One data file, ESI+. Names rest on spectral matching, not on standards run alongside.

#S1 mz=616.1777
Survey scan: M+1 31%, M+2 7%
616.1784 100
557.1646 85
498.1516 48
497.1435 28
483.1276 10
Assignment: Unassigned. Eluted at 8.3 min. Collision energy 40.

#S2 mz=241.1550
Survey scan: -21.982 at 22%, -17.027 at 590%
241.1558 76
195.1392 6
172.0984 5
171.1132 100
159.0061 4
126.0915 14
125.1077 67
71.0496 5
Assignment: Ion formula C12H21N2O3+; adduct and structure open. Eluted at 8.3 min. Collision energy 40.
Peaks: 71.0496 C4H7O+; 125.1077 C7H13N2+; 126.0915 C7H12NO+; 171.1132 C8H15N2O2+ (loss of C4H6O); 241.1558 C12H21N2O3+ precursor

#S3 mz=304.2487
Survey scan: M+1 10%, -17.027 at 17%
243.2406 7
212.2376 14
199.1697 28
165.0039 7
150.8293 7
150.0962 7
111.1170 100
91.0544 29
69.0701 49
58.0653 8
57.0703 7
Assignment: Ion formula C16H34NO4+; adduct and structure open. Eluted at 8.3 min. Collision energy 40.
Peaks: 57.0703 C4H9+; 69.0701 C5H9+; 91.0544 C7H7+; 111.1170 C8H15+; 199.1697 C12H23O2+; 212.2376 C14H30N+ (loss of C2H4O4)

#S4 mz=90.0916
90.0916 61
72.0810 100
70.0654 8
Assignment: Ion formula C4H12NO+; adduct and structure open. Possibly formed in the source. Eluted at 8.3 min. Collision energy 40.
Peaks: 72.0810 C4H10N+ (loss of H2O); 90.0916 C4H12NO+ precursor

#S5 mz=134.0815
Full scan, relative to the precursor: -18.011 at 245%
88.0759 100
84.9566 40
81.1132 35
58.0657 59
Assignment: Ion formula C5H12NO3+; adduct and structure open. Eluted at 8.3 min. Collision energy 40.
Peaks: 58.0657 C3H8N+ (loss of C2H4O3); 88.0759 C4H10NO+ (loss of CH2O2)
Candidates for C5H11NO3 [M+H]+, with the chance of each: 37% O-methyl-threonine, COC(C)C(N)C(=O)O; 10% 3-(dimethylamino)-2-hydroxypropanoic acid, CN(C)CC(O)C(=O)O; 4% 2-[ethyl(methyl)amino]-2-hydroxyacetic acid, CCN(C)C(O)C(=O)O; 49% something else

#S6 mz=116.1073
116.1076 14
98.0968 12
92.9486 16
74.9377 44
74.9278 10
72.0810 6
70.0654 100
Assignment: Ion formula C6H14NO+; adduct and structure open. Eluted at 8.3 min. Collision energy 40.
Peaks: 70.0654 C4H8N+ (loss of C2H6O); 72.0810 C4H10N+ (loss of C2H4O); 98.0968 C6H12N+ (loss of H2O); 116.1076 C6H14NO+ precursor

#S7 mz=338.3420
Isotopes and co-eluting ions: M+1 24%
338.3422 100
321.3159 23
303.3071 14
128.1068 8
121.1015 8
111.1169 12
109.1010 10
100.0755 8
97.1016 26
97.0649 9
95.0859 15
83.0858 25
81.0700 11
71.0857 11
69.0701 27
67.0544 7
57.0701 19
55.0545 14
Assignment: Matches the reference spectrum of FA 22:1 amide: C22H43NO, ion [M+H]+. Compound class: fatty acid amide. Eluted at 8.4 min. Collision energy 40.
Peaks: 55.0545 C4H7+; 57.0701 C4H9+; 67.0544 C5H7+; 69.0701 C5H9+; 71.0857 C5H11+; 81.0700 C6H9+; 83.0858 C6H11+; 95.0859 C7H11+; 97.0649 C6H9O+; 97.1016 C7H13+; 100.0755 C5H10NO+; 109.1010 C8H13+; 111.1169 C8H15+; 121.1015 C9H13+; 128.1068 C7H14NO+; 321.3159 C22H41O+ (loss of NH3); 338.3422 C22H44NO+ precursor

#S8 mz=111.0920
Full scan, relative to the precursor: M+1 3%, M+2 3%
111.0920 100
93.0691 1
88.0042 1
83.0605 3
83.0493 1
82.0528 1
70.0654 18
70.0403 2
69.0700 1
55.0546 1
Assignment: Ion formula C6H11N2+; adduct and structure open. Eluted at 8.3 min. Collision energy 40.
Peaks: 55.0546 C4H7+ (loss of C2H4N2); 69.0700 C5H9+ (loss of CH2N2); 70.0654 C4H8N+ (loss of C2H3N); 83.0605 C4H7N2+ (loss of C2H4); 111.0920 C6H11N2+ precursor

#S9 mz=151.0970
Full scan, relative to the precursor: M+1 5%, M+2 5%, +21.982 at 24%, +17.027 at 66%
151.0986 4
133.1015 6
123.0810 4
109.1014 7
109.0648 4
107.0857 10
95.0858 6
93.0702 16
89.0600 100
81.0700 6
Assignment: C6H15O4+; most likely C6H14O4 as [M+H]+. No structure assigned. Likely class: Organooxygen compounds. Eluted at 8.3 min. Collision energy 40.
Peaks: 89.0600 C4H9O2+ (loss of C2H6O2); 151.0986 C6H15O4+ precursor
Candidates for C6H14O4 [M+H]+, with the chance of each: 52% Triethylene glycol, OCCOCCOCCO; 48% something else

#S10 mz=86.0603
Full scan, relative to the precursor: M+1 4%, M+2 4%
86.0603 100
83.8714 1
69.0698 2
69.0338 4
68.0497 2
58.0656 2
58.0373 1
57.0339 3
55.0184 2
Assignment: Ion formula C4H8NO+; adduct and structure open. Eluted at 8.3 min. Collision energy 40.
Peaks: 55.0184 C3H3O+ (loss of CH5N); 57.0339 C3H5O+ (loss of CH3N); 58.0656 C3H8N+ (loss of CO); 68.0497 C4H6N+ (loss of H2O); 69.0338 C4H5O+ (loss of NH3); 86.0603 C4H8NO+ precursor

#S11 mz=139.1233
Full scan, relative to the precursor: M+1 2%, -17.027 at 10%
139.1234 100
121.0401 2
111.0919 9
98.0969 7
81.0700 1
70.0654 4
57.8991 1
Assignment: Ion formula C8H15N2+; adduct and structure open. Eluted at 8.3 min. Collision energy 40.
Peaks: 70.0654 C4H8N+ (loss of C4H7N); 81.0700 C6H9+ (loss of C2H6N2); 98.0969 C6H12N+ (loss of C2H3N); 111.0919 C6H11N2+ (loss of C2H4); 139.1234 C8H15N2+ precursor

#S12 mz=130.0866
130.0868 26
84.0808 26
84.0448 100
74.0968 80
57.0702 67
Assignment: C6H12NO2+; most likely C6H11NO2 as [M+H]+. No structure assigned. Eluted at 8.3 min. Collision energy 40.
Peaks: 57.0702 C4H9+ (loss of C2H3NO2); 74.0968 C4H12N+ (loss of C2O2); 84.0448 C4H6NO+ (loss of C2H6O); 84.0808 C5H10N+ (loss of CH2O2); 130.0868 C6H12NO2+ precursor
Candidates for C6H11NO2 [M+H]+, with the chance of each: 20% Pipecolic acid, O=C(O)C1CCCCN1; 4% cycloleucine, NC1(C(=O)O)CCCC1; 4% 2-imino-3-methylpentanoic acid, CCC(C)C(=N)C(=O)O; 3% N-(2-methylpropyl)-2-oxoacetamide, CC(C)CNC(=O)C=O; 69% something else

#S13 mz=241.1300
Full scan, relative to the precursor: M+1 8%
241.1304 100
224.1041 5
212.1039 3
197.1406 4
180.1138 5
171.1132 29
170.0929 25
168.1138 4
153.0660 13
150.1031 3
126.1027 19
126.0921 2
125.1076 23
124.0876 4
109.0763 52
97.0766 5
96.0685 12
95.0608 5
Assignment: Tentative: Anserine (C10H16N4O3, [M+H]+), Cn1cncc1CC(N=C(O)CCN)C(=O)O, or a close isomer. Compound class: Organic acids and derivatives > Peptidomimetics. Eluted at 8.4 min. Collision energy 40.
Peaks: 95.0608 C5H7N2+; 97.0766 C5H9N2+; 109.0763 C6H9N2+; 124.0876 C6H10N3+; 126.1027 C6H12N3+; 150.1031 C8H12N3+ (loss of C2H5NO3); 153.0660 C7H9N2O2+ (loss of C3H8N2O); 168.1138 C8H14N3O+ (loss of C2H3NO2); 170.0929 C7H12N3O2+ (loss of C3H5NO); 180.1138 C9H14N3O+ (loss of CH3NO2); 197.1406 C9H17N4O+ (loss of CO2); 212.1039 C9H14N3O3+ (loss of CH3N); 224.1041 C10H14N3O3+ (loss of NH3); 241.1304 C10H17N4O3+ precursor

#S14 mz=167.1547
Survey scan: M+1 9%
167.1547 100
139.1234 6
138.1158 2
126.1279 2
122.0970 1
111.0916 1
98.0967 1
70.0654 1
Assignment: Ion formula C10H19N2+; adduct and structure open. Eluted at 8.3 min. Collision energy 40.
Peaks: 70.0654 C4H8N+ (loss of C6H11N); 98.0967 C6H12N+ (loss of C4H7N); 111.0916 C6H11N2+ (loss of C4H8); 122.0970 C8H12N+ (loss of C2H7N); 126.1279 C8H16N+ (loss of C2H3N); 139.1234 C8H15N2+ (loss of C2H4); 167.1547 C10H19N2+ precursor

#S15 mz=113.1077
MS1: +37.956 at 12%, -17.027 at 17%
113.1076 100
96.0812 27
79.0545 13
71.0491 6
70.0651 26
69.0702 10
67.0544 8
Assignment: C6H13N2+; most likely C6H12N2 as [M+H]+. No structure assigned. Eluted at 8.3 min. Collision energy 40.
Peaks: 67.0544 C5H7+ (loss of CH6N2); 69.0702 C5H9+ (loss of CH4N2); 70.0651 C4H8N+ (loss of C2H5N); 96.0812 C6H10N+ (loss of NH3); 113.1076 C6H13N2+ precursor

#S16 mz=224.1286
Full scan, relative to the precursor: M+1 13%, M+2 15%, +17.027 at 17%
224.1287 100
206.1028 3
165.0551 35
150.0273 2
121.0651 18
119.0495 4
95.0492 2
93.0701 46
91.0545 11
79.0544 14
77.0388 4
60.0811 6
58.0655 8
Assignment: Ion formula C12H18NO3+; adduct and structure open. Eluted at 8.3 min. Collision energy 40.
Peaks: 58.0655 C3H8N+; 60.0811 C3H10N+; 77.0388 C6H5+; 79.0544 C6H7+; 91.0545 C7H7+; 93.0701 C7H9+; 95.0492 C6H7O+; 119.0495 C8H7O+; 121.0651 C8H9O+; 165.0551 C9H9O3+ (loss of C3H9N); 224.1287 C12H18NO3+ precursor
Candidates for C12H18NO3 [M]+, with the chance of each: 10% tyrosine betaine, C[N+](C)(C)C(Cc1ccc(O)cc1)C(=O)O; 5% C[N+](C)(C)CC(OC(=O)O)c1ccccc1 (in silico); 85% something else

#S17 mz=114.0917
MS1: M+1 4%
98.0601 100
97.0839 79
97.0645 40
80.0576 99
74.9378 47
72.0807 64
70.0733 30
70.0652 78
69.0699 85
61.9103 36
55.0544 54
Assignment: C6H12NO+; most likely C6H11NO as [M+H]+. No structure assigned. Eluted at 8.3 min. Collision energy 40.
Peaks: 55.0544 C4H7+ (loss of C2H5NO); 69.0699 C5H9+ (loss of CH3NO); 70.0652 C4H8N+ (loss of C2H4O); 72.0807 C4H10N+ (loss of C2H2O); 97.0645 C6H9O+ (loss of NH3); 98.0601 C5H8NO+ (loss of CH4)
Candidates, with the chance of each: 18% Caprolactam, OC1=NCCCCC1 as [M+H]+; 7% beta-Homovaline, CC(C)C(N)CC(=O)O as [M+H-H2O]+; 75% something else

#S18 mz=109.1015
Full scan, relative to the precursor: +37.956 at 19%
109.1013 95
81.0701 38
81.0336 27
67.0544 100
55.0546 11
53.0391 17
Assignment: Ion formula C8H13+; adduct and structure open. Eluted at 8.2 min. Collision energy 40.
Peaks: 53.0391 C4H5+ (loss of C4H8); 55.0546 C4H7+ (loss of C4H6); 67.0544 C5H7+ (loss of C3H6); 81.0701 C6H9+ (loss of C2H4); 109.1013 C8H13+ precursor

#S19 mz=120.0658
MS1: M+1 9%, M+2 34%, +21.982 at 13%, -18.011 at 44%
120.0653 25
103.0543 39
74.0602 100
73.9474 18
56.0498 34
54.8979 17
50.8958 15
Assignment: C4H10NO3+; most likely C4H9NO3 as [M+H]+. No structure assigned. Eluted at 8.4 min. Collision energy 40.
Peaks: 56.0498 C3H6N+ (loss of CH2O2 + H2O); 74.0602 C3H8NO+ (loss of CH2O2); 120.0653 C4H10NO3+ precursor
Candidates for C4H9NO3 [M+H]+, with the chance of each: 27% threonine, CC(O)C(N)C(=O)O; 6% Homoserine, NC(CCO)C(=O)O; 67% something else

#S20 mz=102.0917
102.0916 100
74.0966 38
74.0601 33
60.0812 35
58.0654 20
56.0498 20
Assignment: Ion formula C5H12NO+; adduct and structure open. Eluted at 8.2 min. Collision energy 40.
Peaks: 56.0498 C3H6N+ (loss of C2H6O); 58.0654 C3H8N+ (loss of C2H4O); 60.0812 C3H10N+ (loss of C2H2O); 74.0601 C3H8NO+ (loss of C2H4); 74.0966 C4H12N+ (loss of CO); 102.0916 C5H12NO+ precursor

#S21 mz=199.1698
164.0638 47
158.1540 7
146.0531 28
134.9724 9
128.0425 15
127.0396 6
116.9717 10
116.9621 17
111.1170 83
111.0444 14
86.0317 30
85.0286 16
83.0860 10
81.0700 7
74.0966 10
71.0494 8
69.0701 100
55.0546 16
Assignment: Ion formula C12H23O2+; adduct and structure open. Eluted at 8.2 min. Collision energy 40.
Peaks: 55.0546 C4H7+; 69.0701 C5H9+; 71.0494 C4H7O+; 81.0700 C6H9+; 83.0860 C6H11+; 85.0286 C4H5O2+; 111.1170 C8H15+ (loss of C4H8O2)

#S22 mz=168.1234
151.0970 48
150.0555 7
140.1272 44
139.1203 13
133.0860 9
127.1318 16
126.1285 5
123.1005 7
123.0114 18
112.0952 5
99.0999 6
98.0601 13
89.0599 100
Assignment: Ion formula C6H18NO4+; adduct and structure open. Eluted at 8.2 min. Collision energy 40.
Peaks: 89.0599 C4H9O2+ (loss of C2H9NO2); 133.0860 C6H13O3+ (loss of H2O + NH3); 151.0970 C6H15O4+ (loss of NH3)
Candidates for C6H14O4 [M+NH4]+, with the chance of each: 36% Triethylene glycol, OCCOCCOCCO; 64% something else

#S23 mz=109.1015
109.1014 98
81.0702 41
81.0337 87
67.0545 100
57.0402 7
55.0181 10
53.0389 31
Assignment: Ion formula C8H13+; adduct and structure open. Eluted at 8.4 min. Collision energy 40.
Peaks: 53.0389 C4H5+ (loss of C4H8); 67.0545 C5H7+ (loss of C3H6); 81.0702 C6H9+ (loss of C2H4); 109.1014 C8H13+ precursor

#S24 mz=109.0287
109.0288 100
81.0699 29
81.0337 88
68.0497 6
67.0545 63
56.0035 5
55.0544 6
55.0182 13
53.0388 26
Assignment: Ion formula C6H5O2+; adduct and structure open. Eluted at 8.4 min. Collision energy 40.
Peaks: 53.0388 C4H5+ (loss of C2O2); 55.0182 C3H3O+ (loss of C3H2O); 81.0337 C5H5O+ (loss of CO); 109.0288 C6H5O2+ precursor
Candidates, with the chance of each: 28% 5-Hydroxymethyl-2-furancarboxaldehyde, O=Cc1ccc(CO)o1 as [M+H-H2O]+; 4% 1,4-benzoquinone, O=C1C=CC(=O)C=C1 as [M+H]+; 68% something else

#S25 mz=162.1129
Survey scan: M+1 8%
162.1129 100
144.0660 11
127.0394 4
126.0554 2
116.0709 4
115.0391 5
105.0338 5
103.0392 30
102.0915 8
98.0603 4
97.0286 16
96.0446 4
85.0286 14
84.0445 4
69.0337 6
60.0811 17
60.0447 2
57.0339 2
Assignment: Ion formula C7H16NO3+; adduct and structure open. Eluted at 8.3 min. Collision energy 40.
Peaks: 57.0339 C3H5O+; 60.0447 C2H6NO+; 60.0811 C3H10N+; 69.0337 C4H5O+ (loss of C3H11NO2); 84.0445 C4H6NO+ (loss of C3H10O2); 85.0286 C4H5O2+ (loss of C3H11NO); 96.0446 C5H6NO+ (loss of C2H10O2); 98.0603 C5H8NO+ (loss of C2H8O2); 102.0915 C5H12NO+ (loss of C2H4O2); 103.0392 C4H7O3+ (loss of C3H9N); 116.0709 C5H10NO2+ (loss of C2H6O); 162.1129 C7H16NO3+ precursor

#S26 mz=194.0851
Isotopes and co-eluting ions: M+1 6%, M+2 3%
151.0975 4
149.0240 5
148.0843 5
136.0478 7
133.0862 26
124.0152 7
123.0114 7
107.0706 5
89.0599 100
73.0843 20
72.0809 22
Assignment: Ion formula C7H16NO3S+; adduct and structure open. Eluted at 8.3 min. Collision energy 40.
Peaks: 72.0809 C4H10N+; 89.0599 C4H9O2+; 107.0706 C4H11O3+ (loss of C3H5NS); 123.0114 C3H7O3S+ (loss of C4H9N); 133.0862 C6H13O3+ (loss of CH3NS)

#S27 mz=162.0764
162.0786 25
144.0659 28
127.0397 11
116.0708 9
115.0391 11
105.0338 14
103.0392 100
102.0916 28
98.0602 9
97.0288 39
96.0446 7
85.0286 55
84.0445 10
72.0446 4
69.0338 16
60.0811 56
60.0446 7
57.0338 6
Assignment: Ion formula C6H12NO4+; adduct and structure open. Eluted at 8.2 min. Collision energy 40.
Peaks: 57.0338 C3H5O+; 60.0446 C2H6NO+; 60.0811 C3H10N+; 69.0338 C4H5O+ (loss of C2H7NO3); 72.0446 C3H6NO+ (loss of C3H6O3); 84.0445 C4H6NO+ (loss of C2H6O3); 85.0286 C4H5O2+ (loss of C2H7NO2); 96.0446 C5H6NO+ (loss of CH6O3); 97.0288 C5H5O2+ (loss of CH7NO2); 98.0602 C5H8NO+ (loss of CH2O2 + H2O); 103.0392 C4H7O3+ (loss of C2H5NO); 115.0391 C5H7O3+ (loss of CH5NO); 116.0708 C5H10NO2+ (loss of CH2O2); 127.0397 C6H7O3+ (loss of H2O + NH3); 144.0659 C6H10NO3+ (loss of H2O)
Candidates for C6H13NO5 [M+H-H2O]+, with the chance of each: 15% Glucosamine, NC1C(O)OC(CO)C(O)C1O; 11% 2-amino-6-(hydroxymethyl)oxane-3,4,5-triol, NC1OC(CO)C(O)C(O)C1O; 7% 3-amino-3-deoxy-glucopyranose, NC1C(O)C(O)OC(CO)C1O; 67% something else

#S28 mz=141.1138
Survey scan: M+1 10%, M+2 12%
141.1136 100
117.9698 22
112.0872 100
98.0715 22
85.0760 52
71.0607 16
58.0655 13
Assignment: C6H12N4, seen as [M+H]+. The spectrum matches Methenamine, C1N2CN3CN1CN(C2)C3 (MSI level 2). Eluted at 8.4 min. Collision energy 40.
Peaks: 58.0655 C3H8N+ (loss of C3H5N3); 71.0607 C3H7N2+ (loss of C3H6N2); 85.0760 C4H9N2+ (loss of C2H4N2); 98.0715 C4H8N3+ (loss of C2H5N); 112.0872 C5H10N3+ (loss of CH3N); 141.1136 C6H13N4+ precursor

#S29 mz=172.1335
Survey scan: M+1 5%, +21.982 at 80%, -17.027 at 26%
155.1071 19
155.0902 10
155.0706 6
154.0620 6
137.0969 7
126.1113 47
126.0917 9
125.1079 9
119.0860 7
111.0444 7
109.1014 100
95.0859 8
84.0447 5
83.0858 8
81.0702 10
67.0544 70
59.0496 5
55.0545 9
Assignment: Ion formula C9H18NO2+; adduct and structure open. Eluted at 8.4 min. Collision energy 40.
Peaks: 55.0545 C4H7+; 59.0496 C3H7O+; 67.0544 C5H7+; 81.0702 C6H9+ (loss of C3H9NO2); 83.0858 C6H11+ (loss of C3H7NO2); 95.0859 C7H11+ (loss of C2H7NO2); 109.1014 C8H13+ (loss of CH5NO2); 119.0860 C9H11+ (loss of 2 H2O + NH3); 137.0969 C9H13O+ (loss of H2O + NH3); 155.1071 C9H15O2+ (loss of NH3)

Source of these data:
Acquired on: Thermo Q Exactive HF-X Orbitrap
Method: positive ion data-dependent MS/MS
Run type: pooled QC
This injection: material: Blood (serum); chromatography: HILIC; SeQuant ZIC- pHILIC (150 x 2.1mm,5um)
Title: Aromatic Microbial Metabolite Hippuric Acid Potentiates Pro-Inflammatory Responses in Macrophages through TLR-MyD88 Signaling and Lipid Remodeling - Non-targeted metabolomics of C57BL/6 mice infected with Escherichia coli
